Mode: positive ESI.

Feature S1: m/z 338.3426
97.1039 0.02; 100.0777 0.02; 111.0821 0.02 C7H11O+; 111.1163 0.02 C8H15+; 123.1190 0.01; 128.1070 0.02 C7H14NO+; 135.1198 0.03; 137.1324 0.02 C10H17+; 149.1348 0.02; 153.1284 0.01 C10H17O+ (loss of C12H27N); 163.1521 0.02; 177.1663 0.01; 184.1714 0.02 C11H22NO+ (loss of C11H22); 191.1803 0.01; 198.1886 0.01; 212.2027 0.01 C13H26NO+ (loss of C9H18); 219.2230 0.02; 226.2173 0.03 C14H28NO+ (loss of C8H16); 233.2258 0.02; 254.2493 0.03 C16H32NO+ (loss of C6H12); 268.2602 0.03; 281.0491 0.03; 282.2825 0.01 C18H36NO+ (loss of C4H8); 296.2982 0.02 C19H38NO+ (loss of C3H6); 303.3043 0.16 C22H39+ (loss of H2O + NH3); 303.3258 0.02; 321.3160 0.26 C22H41O+ (loss of NH3); 338.3443 1.00 C22H44NO+ (precursor)
Annotation?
Ion C22H44NO+, likely [M+H]+ of C22H43NO; structure open. (p = 0.97). Observed at 25.6 min.

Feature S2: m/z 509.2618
86.0969 0.10 C5H12N+; 235.1065 0.17; 247.1656 0.03; 263.1054 0.07 C13H15N2O4+; 376.1876 1.00 C19H26N3O5+ (loss of C5H11NO3)
Best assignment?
Ion C24H37N4O8+, likely [M+H]+ of C24H36N4O8; structure open. Class: Polypeptides. (p = 0.92). Observed at 13.1 min.

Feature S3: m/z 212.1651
69.0727 0.01; 97.0639 0.01; 97.0986 0.01; 121.0971 0.01; 131.0880 0.01; 135.1109 0.01; 138.9712 0.01; 149.1339 0.11 C11H17+ (loss of CH5NO2); 154.1302 0.01; 159.1168 0.03 C12H15+ (loss of 2 H2O + NH3); 165.8985 0.01; 166.1577 0.16; 167.1426 0.07 C11H19O+ (loss of CH3NO); 170.9650 0.02; 170.9878 0.01; 171.0306 0.01; 171.1760 0.01; 177.1270 0.03 C12H17O+ (loss of H2O + NH3); 179.9958 0.01; 181.9347 0.02; 184.1674 0.06; 193.9260 0.02; 194.1135 0.01; 194.1537 0.40 C12H20NO+ (loss of H2O); 195.1438 0.05; 212.1651 1.00 C12H22NO2+ (precursor)
What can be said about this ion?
Ion formula C12H22NO2+; adduct and structure open. Another ion of the same compound would help confirm this. (p = 0.97). Observed at 15.0 min.

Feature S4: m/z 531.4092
57.0710 0.11; 69.0734 0.04; 71.0876 0.09; 73.0298 0.10 C3H5O2+; 83.0861 0.02 C6H11+; 85.1034 0.10; 97.1031 0.07 C7H13+; 99.1169 0.07 C7H15+; 105.0005 0.80 C3H5O2S+; 111.1162 0.12 C8H15+; 113.1314 0.05; 123.0135 0.16; 125.1290 0.05; 159.0145 0.02; 169.1978 0.07; 177.0188 0.03; 241.2095 0.05; 255.1810 0.02; 273.1865 0.29 C18H25O2+; 291.1995 0.22; 345.2124 1.00 C18H33O4S+ (loss of C12H26O); 363.2331 0.04; 531.4061 0.74 C30H59O5S+ (precursor)
Identity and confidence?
C30H58O5S, [M+H]+, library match (level 2). SMILES CCCCCCCCCCCCOC(=O)CCSCCC(=O)OCCCCCCC(O)CCCCC Chain, branch and double-bond positions are not determined. Observed at 27.5 min.

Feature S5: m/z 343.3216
57.0707 0.06 C4H9+; 59.0519 0.11; 71.0869 0.09 C5H11+; 81.0710 0.03; 85.1012 0.05 C6H13+; 95.0849 0.06 C7H11+; 97.0999 0.04; 101.0245 0.08; 109.1003 0.07; 111.1169 0.06 C8H15+; 113.1349 0.04; 119.0361 0.08; 123.1164 0.07 C9H15+; 125.1343 0.03; 137.1358 0.04; 139.0006 0.03; 157.0117 0.03; 163.0755 0.04; 187.0164 0.04; 193.1995 0.03; 229.2184 0.03; 240.2357 0.10; 249.2540 0.03; 267.2684 0.61 C18H35O+ (loss of C3H8O2); 281.0486 0.12; 285.2818 1.00 C18H37O2+ (loss of C3H6O); 325.2536 0.03; 326.3091 0.03
Best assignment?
Ion C21H43O3+, likely [M+H]+ of C21H42O3; structure open. (p = 0.97). Observed at 25.3 min.
Ranked candidates for C21H42O3 [M+H]+: Propylene glycol monostearate, CCCCCCCCCCCCCCCCCC(=O)OCC(C)O, p=10%; 1-hydroxypropan-2-yl octadecanoate, CCCCCCCCCCCCCCCCCC(=O)OC(C)CO, p=6%; 3-hydroxypropyl octadecanoate, CCCCCCCCCCCCCCCCCC(=O)OCCCO, p=4%; something else, p=80%

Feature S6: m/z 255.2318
57.0725 0.09; 69.0719 0.07; 71.0867 0.08 C5H11+ (loss of C11H20O2); 83.0864 0.10 C6H11+ (loss of C10H20O2); 97.1017 0.12 C7H13+ (loss of C9H18O2); 109.1015 0.06 C8H13+ (loss of C8H18O2); 111.1173 0.07 C8H15+ (loss of C8H16O2); 121.1004 0.12 C9H13+ (loss of C7H18O2); 123.1161 0.08 C9H15+ (loss of C7H16O2); 125.0960 0.09 C8H13O+ (loss of C8H18O); 135.1156 0.20; 137.1318 0.08 C10H17+ (loss of C6H14O2); 139.1132 0.12 C9H15O+ (loss of C7H16O); 143.1055 0.10; 149.1331 0.26; 153.1276 0.14 C10H17O+ (loss of C6H14O); 163.1476 0.17; 167.1439 0.14 C11H19O+ (loss of C5H12O); 177.1627 0.07; 181.1553 0.07; 185.1548 0.07 C11H21O2+ (loss of C5H10); 195.1736 0.06; 197.1527 0.08; 199.1710 0.07 C12H23O2+ (loss of C4H8); 214.0341 0.13; 219.2106 1.00 C16H27+ (loss of 2 H2O); 237.2220 1.00 C16H29O+ (loss of H2O); 255.2316 0.89 C16H31O2+ (precursor)
What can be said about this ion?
Ion formula C16H31O2+; adduct and structure open. (p = 1.00). Observed at 23.4 min.

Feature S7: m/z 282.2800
83.0850 0.01 C6H11+ (loss of C12H25NO); 95.0866 0.02 C7H11+ (loss of C11H25NO); 97.1009 0.02 C7H13+ (loss of C11H23NO); 111.1160 0.02; 114.0924 0.01 C6H12NO+ (loss of C12H24); 121.1045 0.01; 125.0948 0.01; 125.1341 0.01 C9H17+ (loss of C9H19NO); 135.1176 0.03 C10H15+ (loss of C8H21NO); 142.1230 0.01 C8H16NO+ (loss of C10H20); 149.1323 0.02 C11H17+ (loss of C7H19NO); 151.0317 0.02; 152.0328 0.02; 153.1233 0.01; 156.1408 0.01; 163.1493 0.03; 177.1626 0.02; 198.1864 0.01 C12H24NO+ (loss of C6H12); 205.1958 0.01 C15H25+ (loss of C3H11NO); 212.2003 0.01 C13H26NO+ (loss of C5H10); 226.2133 0.01; 240.2638 0.01; 241.0482 0.01; 247.2441 0.19 C18H31+ (loss of H2O + NH3); 264.2664 0.01; 265.2530 0.20 C18H33O+ (loss of NH3); 266.0238 0.03; 282.2798 1.00 C18H36NO+ (precursor)
Identity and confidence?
Ion formula C18H36NO+; adduct and structure open. (p = 1.00). Observed at 23.3 min.

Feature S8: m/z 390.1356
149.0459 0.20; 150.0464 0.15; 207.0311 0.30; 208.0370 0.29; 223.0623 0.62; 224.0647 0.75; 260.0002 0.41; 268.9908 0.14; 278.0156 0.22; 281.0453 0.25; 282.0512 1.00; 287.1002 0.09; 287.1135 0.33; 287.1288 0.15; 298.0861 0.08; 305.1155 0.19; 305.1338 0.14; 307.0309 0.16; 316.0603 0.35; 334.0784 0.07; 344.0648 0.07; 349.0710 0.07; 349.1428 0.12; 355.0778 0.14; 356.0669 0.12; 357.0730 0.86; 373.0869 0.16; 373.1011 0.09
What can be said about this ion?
No confident match or formula. Observed at 18.1 min.

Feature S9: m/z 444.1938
70.0654 0.01; 112.0896 0.01; 121.1035 0.01; 149.0958 0.03; 155.0807 0.01; 165.0949 0.01 C7H17O2S+; 169.1081 0.03 C7H13N4O+; 172.1061 0.01; 173.0931 0.02 C7H13N2O3+; 186.1365 0.03 C7H16N5O+; 190.1147 0.01; 196.1201 0.01; 197.1009 0.03 C11H17OS+; 213.0601 0.04 C10H13O3S+; 214.1300 0.28 C8H16N5O2+; 215.1124 0.03 C11H19O2S+; 272.1068 0.02 C11H18N3O3S+ (loss of C7H12N2O3); 272.1219 0.01; 277.0512 0.01; 324.1355 0.03 C10H22N5O5S+ (loss of C8H8O); 369.1531 0.02; 387.1685 0.01; 387.1825 0.01; 427.1646 0.24 C18H27N4O6S+ (loss of NH3); 444.1935 1.00 C18H30N5O6S+ (precursor)
What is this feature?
Ion C18H30N5O6S+, likely [M+H]+ of C18H29N5O6S; structure open. Class: Carboxylic acids and derivatives. (p = 0.98). Observed at 12.9 min.

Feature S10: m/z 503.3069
87.0460 0.03; 89.0602 0.74 C4H9O2+ from *CCOCCO; 131.0750 0.10; 133.0853 1.00 C6H13O3+ from *CCOCCOCCO; 175.0988 0.05 C8H15O4+; 177.1138 0.60 C8H17O4+ from *CCOCCOCCOCCO; 221.1429 0.11; 281.0526 0.05; 309.1803 0.06; 415.2613 0.05; 503.3037 0.58 C22H47O12+ (precursor)
Annotation?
[M+H]+ of undecaethylene glycol (C22H46O12); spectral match. C(COCCOCCOCCOCCO)OCCOCCOCCOCCOCCOCCO. Observed at 12.4 min.

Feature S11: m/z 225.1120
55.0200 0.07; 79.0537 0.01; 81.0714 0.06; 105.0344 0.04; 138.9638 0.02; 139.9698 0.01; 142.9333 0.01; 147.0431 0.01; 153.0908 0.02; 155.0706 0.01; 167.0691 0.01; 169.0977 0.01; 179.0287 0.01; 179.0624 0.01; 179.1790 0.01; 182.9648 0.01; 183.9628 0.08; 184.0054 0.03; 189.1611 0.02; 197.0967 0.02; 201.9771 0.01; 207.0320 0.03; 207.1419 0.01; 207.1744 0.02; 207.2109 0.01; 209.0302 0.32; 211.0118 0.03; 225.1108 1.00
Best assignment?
Unknown. Observed at 19.1 min.

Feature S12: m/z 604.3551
89.0602 0.15 C4H9O2+; 99.0436 0.03; 111.0445 0.05 C6H7O2+; 125.0579 0.07; 133.0874 0.29 C6H13O3+; 155.0688 0.11; 173.0838 0.03; 175.0960 0.05 C8H15O4+; 177.1097 0.18; 199.1004 0.09; 217.1082 0.04 C10H17O5+; 221.1439 0.04; 239.1501 0.05 C10H23O6+; 243.1207 0.10; 261.1356 0.14 C12H21O6+; 283.1782 0.04 C12H27O7+; 287.1573 0.06; 305.1564 0.11 C21H21O2+; 305.1700 0.05; 349.1912 0.07; 375.1967 0.06; 393.2275 0.06; 419.2202 0.04; 499.2716 0.03; 499.2856 0.03; 543.3085 0.03; 587.3294 1.00 C26H51O14+ (loss of NH3); 604.3569 0.17 C26H54NO14+ (precursor)
What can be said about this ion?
Ion C26H54NO14+, likely [M+NH4]+ of C26H50O14; structure open. (p = 0.94). Observed at 12.6 min.

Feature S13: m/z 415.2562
87.0442 0.03 C4H7O2+; 89.0610 0.51 C4H9O2+ from *CCOCCO; 131.0705 0.06 C6H11O3+; 133.0863 1.00 C6H13O3+ from *CCOCCOCCO; 175.0950 0.02; 177.1133 0.51 C8H17O4+ from *CCOCCOCCOCCO; 221.1370 0.12; 265.1646 0.04 C12H25O6+ from *CCOCCOCCOCCOCCOCCO; 265.1818 0.04; 283.1762 0.06 C12H27O7+ from *OCCOCCOCCOCCOCCOCCO; 327.1984 0.05; 371.2281 0.14 C16H35O9+ (loss of C2H4O); 415.2587 0.64 C18H39O10+ (precursor)
What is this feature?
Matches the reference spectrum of Nonaethylene glycol. Formula C18H38O10, ion [M+H]+, structure OCCOCCOCCOCCOCCOCCOCCOCCOCCO. Observed at 11.8 min.

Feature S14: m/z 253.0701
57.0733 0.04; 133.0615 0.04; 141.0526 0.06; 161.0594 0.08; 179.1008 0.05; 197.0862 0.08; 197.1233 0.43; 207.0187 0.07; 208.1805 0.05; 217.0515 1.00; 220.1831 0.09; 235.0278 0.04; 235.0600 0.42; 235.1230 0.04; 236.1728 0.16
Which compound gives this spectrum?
No confident match or formula. Observed at 11.7 min.

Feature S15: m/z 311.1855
153.0562 0.03; 199.0680 0.02; 207.0297 0.08; 209.1172 0.47 C12H17O3+ (loss of C5H10O2); 221.0837 0.21; 223.0805 0.02; 237.1120 1.00 C13H17O4+ (loss of C4H10O); 255.1260 0.32 C13H19O5+ (loss of C4H8); 255.1466 0.02; 293.1776 0.23 C17H25O4+ (loss of H2O); 311.1857 0.42 C17H27O5+ (precursor)
What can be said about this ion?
Ion C17H27O5+, likely [M+H]+ of C17H26O5; structure open. (p = 0.81). Observed at 18.2 min.

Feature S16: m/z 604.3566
87.0447 0.03; 89.0596 0.08 C4H9O2+; 99.0441 0.03; 131.0670 0.03; 133.0870 0.20 C6H13O3+; 151.0944 0.04; 155.0700 0.12 C8H11O3+; 173.0795 0.07; 177.1150 0.11; 199.1004 0.03; 217.1060 0.04; 239.1476 0.03; 243.1283 0.03; 261.1395 0.03; 287.1493 0.06 C14H23O6+; 305.1659 0.05; 349.1823 0.05; 349.1983 0.03; 375.1966 0.03; 375.2144 0.03; 393.2173 0.03; 455.2509 0.03; 481.2574 0.03; 499.2879 0.06; 543.2773 0.03; 543.2967 0.04; 587.3295 1.00 C26H51O14+ (loss of NH3); 604.3577 0.08 C26H54NO14+ (precursor)
Identity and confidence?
Ion C26H54NO14+, likely [M+NH4]+ of C26H50O14; structure open. (p = 0.95). Observed at 12.6 min.

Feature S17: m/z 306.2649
55.0599 0.13; 73.0658 0.61 C4H9O+; 145.1220 1.00 C8H17O2+ (loss of C8H19NO2); 217.1871 0.23; 218.0279 0.04; 219.1797 0.44; 253.2173 0.07 C16H29O2+ (loss of 2 H2O + NH3); 265.0269 0.04; 289.2366 0.60 C16H33O4+ (loss of NH3)
What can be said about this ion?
Ion formula C16H36NO4+; adduct and structure open. (p = 0.95). Observed at 18.0 min.

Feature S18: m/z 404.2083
69.0355 0.04; 93.0702 0.02; 105.0704 1.00 C8H9+; 111.0464 0.03; 121.0650 0.46 C8H9O+; 127.0398 0.03; 129.0559 0.15 C6H9O3+; 147.0658 0.24 C6H11O4+; 267.1224 0.38 C14H19O5+ (loss of C8H11NO); 281.1023 0.05 C14H17O6+ (loss of C8H13N); 369.1672 0.04; 387.1798 0.85 C22H27O6+ (loss of NH3)
What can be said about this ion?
Ion C22H30NO6+, likely [M+NH4]+ of C22H26O6; structure open. (p = 0.99). Observed at 18.5 min.
Ranked candidates for C22H26O6 [M+NH4]+: Cc1ccc(C2OC3COC(c4ccc(C)cc4)OC3C(C(O)CO)O2)cc1, p=47%; Cc1cccc(C2OC3COC(c4cccc(C)c4)OC3C(C(O)CO)O2)c1, p=6%; Cc1ccccc1C1OC2COC(c3ccccc3C)OC2C(C(O)CO)O1, p=5%; Cc1ccc(C2OCC(C3OC(c4ccc(C)cc4)OC3C(O)CO)O2)cc1, p=4%; something else, p=38%

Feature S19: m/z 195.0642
121.1017 0.03; 149.0198 0.09; 149.0560 0.04; 153.0496 0.05; 153.9525 0.02; 163.0385 1.00 C9H7O3+ (loss of CH4O); 163.0734 0.03; 167.0690 0.06; 177.0898 0.11; 177.1633 0.33; 195.0639 0.06 C10H11O4+ (precursor)
What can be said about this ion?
Ion C10H11O4+, likely [M+H]+ of C10H10O4; structure open. (p = 0.94). Observed at 15.8 min.
Ranked candidates for C10H10O4 [M+H]+: Dimethyl phthalate, COC(=O)c1ccccc1C(=O)OC, p=30%; something else, p=70%

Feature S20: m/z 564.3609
89.0595 0.32 C4H9O2+; 131.0715 0.03 C6H11O3+; 133.0865 0.59 C6H13O3+; 175.0950 0.03; 177.1124 0.34 C8H17O4+; 219.1177 0.04; 221.1397 0.12 C10H21O5+; 265.1679 0.08; 309.1944 0.06 C14H29O7+; 327.1951 0.02; 353.2131 0.02; 397.2684 0.06; 459.2784 0.03; 503.3143 0.07; 547.3372 1.00 C24H51O13+ (loss of NH3); 564.3666 0.25 C24H54NO13+ (precursor)
What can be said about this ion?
Tentative: dodecaethylene glycol (C24H50O13, [M+NH4]+), OCCOCCOCCOCCOCCOCCOCCOCCOCCOCCOCCOCCO, or a close isomer. Observed at 12.6 min.

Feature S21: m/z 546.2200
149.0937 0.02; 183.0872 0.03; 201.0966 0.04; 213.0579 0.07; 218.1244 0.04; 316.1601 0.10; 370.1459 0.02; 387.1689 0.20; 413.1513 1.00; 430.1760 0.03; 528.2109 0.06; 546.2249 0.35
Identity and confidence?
Unknown. Observed at 14.3 min.

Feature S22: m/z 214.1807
81.0702 0.03 C6H9+ (loss of C6H15NO2); 83.0865 0.02 C6H11+ (loss of C6H13NO2); 85.0645 0.01; 95.0864 0.08 C7H11+ (loss of C5H13NO2); 97.0666 0.02; 97.0979 0.01; 109.0995 0.01; 119.0874 0.02 C9H11+ (loss of C3H13NO2); 121.1012 0.03 C9H13+ (loss of C3H11NO2); 127.0769 0.01; 131.9336 0.01; 133.1006 0.05 C10H13+ (loss of C2H11NO2); 135.1173 0.03 C10H15+ (loss of C2H9NO2); 137.0928 0.01; 137.1371 0.03; 140.9996 0.14; 150.0982 0.01; 151.1467 0.02; 158.0285 0.22; 161.1339 0.32 C12H17+ (loss of 2 H2O + NH3); 172.9810 0.02; 173.0147 0.03; 179.1424 0.31 C12H19O+ (loss of H2O + NH3); 196.1758 0.02; 197.1533 0.48 C12H21O2+ (loss of NH3); 214.1811 1.00 C12H24NO2+ (precursor)
Identity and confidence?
Ion formula C12H24NO2+; adduct and structure open. (p = 0.96). Observed at 16.1 min.

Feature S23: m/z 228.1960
69.0716 0.01; 81.0709 0.02 C6H9+ (loss of C7H17NO2); 83.0867 0.03 C6H11+ (loss of C7H15NO2); 95.0866 0.06 C7H11+ (loss of C6H15NO2); 97.1021 0.03 C7H13+ (loss of C6H13NO2); 109.1014 0.06 C8H13+ (loss of C5H13NO2); 111.0802 0.02; 119.0856 0.02 C9H11+ (loss of C4H15NO2); 123.1180 0.01; 128.9505 0.01; 129.0905 0.01; 133.1013 0.05 C10H13+ (loss of C3H13NO2); 135.1179 0.02 C10H15+ (loss of C3H11NO2); 137.0969 0.03; 141.0917 0.01; 141.9573 0.02; 145.9565 0.01; 147.1164 0.04 C11H15+ (loss of C2H11NO2); 149.1311 0.02; 151.1117 0.01; 151.1483 0.05 C11H19+ (loss of C2H7NO2); 155.1083 0.02 C9H15O2+ (loss of C4H11N); 175.1487 0.41 C13H19+ (loss of 2 H2O + NH3); 186.9919 0.04; 193.1596 0.35 C13H21O+ (loss of H2O + NH3); 210.1841 0.01; 211.1695 0.29 C13H23O2+ (loss of NH3); 228.1964 1.00 C13H26NO2+ (precursor)
Best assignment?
Ion formula C13H26NO2+; adduct and structure open. (p = 1.00). Observed at 17.0 min.

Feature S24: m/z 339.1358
120.0785 0.06; 222.1280 0.03; 253.1501 0.03; 265.1310 0.16; 281.0479 0.03; 282.0481 0.04; 293.1277 1.00 C18H17N2O2+ (loss of CH2O2); 321.1212 0.18
Annotation?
Ion C19H19N2O4+, likely [M+H]+ of C19H18N2O4; structure open. Class: Carboxylic acids and derivatives. (p = 0.98). Observed at 17.1 min.
Ranked candidates for C19H18N2O4 [M+H]+: O=C(O)C(Cc1ccccc1)N1C(=O)NC(Cc2ccccc2)C1=O, p=48%; something else, p=52%

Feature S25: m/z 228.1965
81.0711 0.02 C6H9+ (loss of C7H17NO2); 83.0865 0.03 C6H11+ (loss of C7H15NO2); 95.0855 0.07 C7H11+ (loss of C6H15NO2); 97.0652 0.01; 97.1012 0.03 C7H13+ (loss of C6H13NO2); 109.1011 0.06 C8H13+ (loss of C5H13NO2); 111.0807 0.02 C7H11O+ (loss of C6H15NO); 111.1161 0.01; 119.0860 0.03 C9H11+ (loss of C4H15NO2); 121.1019 0.01; 123.1164 0.01; 129.0910 0.01; 133.1010 0.05 C10H13+ (loss of C3H13NO2); 135.1160 0.02; 137.0957 0.03; 141.9583 0.01; 147.1165 0.04 C11H15+ (loss of C2H11NO2); 149.1328 0.03 C11H17+ (loss of C2H9NO2); 151.1113 0.02; 151.1473 0.06; 155.1069 0.01; 165.1642 0.01; 175.1484 0.46 C13H19+ (loss of 2 H2O + NH3); 186.9920 0.02; 193.1591 0.39 C13H21O+ (loss of H2O + NH3); 210.1875 0.02 C13H24NO+ (loss of H2O); 211.1697 0.31 C13H23O2+ (loss of NH3); 228.1967 1.00 C13H26NO2+ (precursor)
What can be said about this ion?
Ion formula C13H26NO2+; adduct and structure open. (p = 1.00). Observed at 17.1 min.

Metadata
Mass spectrometer: TripleTOF 5600
Run type: blank
Method: TripleTOF 5600+ positive, Phenyl-Hexyl nanoLC
Title: Untargeted Metabolomics of cell-free extracts from Aspergillus sydowii grown under low- and high-salt conditions
